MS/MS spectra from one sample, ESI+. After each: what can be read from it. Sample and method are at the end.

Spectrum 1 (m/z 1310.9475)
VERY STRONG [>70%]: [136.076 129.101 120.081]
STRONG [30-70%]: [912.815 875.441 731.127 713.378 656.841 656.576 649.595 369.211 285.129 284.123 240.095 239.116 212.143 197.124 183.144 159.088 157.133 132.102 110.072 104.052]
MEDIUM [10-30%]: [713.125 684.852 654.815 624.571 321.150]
Not annotated. tR 6.8 min.

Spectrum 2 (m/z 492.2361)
VERY STRONG [>70%]: [417.203 [C19H33N2O6S+ (loss of C2H5NO2)] 216.033 [C8H10NO4S+] 148.041 [C5H10NO2S+] 130.032 [C5H8NOS+]]
STRONG [30-70%]: [260.165 234.043 [C8H12NO5S+] 227.048 144.010 [C5H6NO2S+] 105.002]
MEDIUM [10-30%]: [429.207 [C20H33N2O6S+ (loss of CH5NO2)] 381.030 363.192 346.182 305.075 287.074 [C12H15O8+] 261.169 251.069 233.059 217.036 199.069 196.040 162.020 [C5H8NO3S+] 158.024 150.037 [C8H8NS+] 131.014 129.063 116.016 [C4H6NOS+] 113.005 [C5H5OS+]]
Ion C21H38N3O8S+, likely [M+H]+ of C21H37N3O8S; structure open. Likely class: Carboxylic acids and derivatives. (p = 0.92). tR 6.1 min.
Chance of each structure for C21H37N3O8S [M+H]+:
0.11 CCCCCCCCOC(=O)CCSCC(NC(=O)CCC(N)C(=O)O)C(=O)NCC(=O)O (in silico)
0.06 CCCCC(CC)COC(=O)CCSCC(NC(=O)CCC(N)C(=O)O)C(=O)NCC(=O)O (in silico)
0.83 not listed

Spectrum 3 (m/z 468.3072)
VERY STRONG [>70%]: [184.073 [C5H15NO4P+]]
MEDIUM [10-30%]: [468.306 [precursor] 185.074 104.107 [C5H14NO+]]
WEAK [<10%]: [450.298 [C22H45NO6P+ (loss of H2O)] 410.051 373.900 368.024 367.864 337.302 329.327 285.242 [C17H33O3+] 277.890 265.904 265.179 258.109 [C8H21NO6P+] 257.921 233.079 230.954 219.003 190.919 166.058 160.925 137.997 135.081 [C9H11O+] 128.973 125.002 105.108]
[M+H]+ of LPC 14:0, C22H46NO7P (rule-based lipid annotation). tR 7.9 min.

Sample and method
Sample origin: Homo sapiens
MS platform: maXis
Method: aqueous extract, maXis
Material: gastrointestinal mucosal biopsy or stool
Data set: Human dataset
Repository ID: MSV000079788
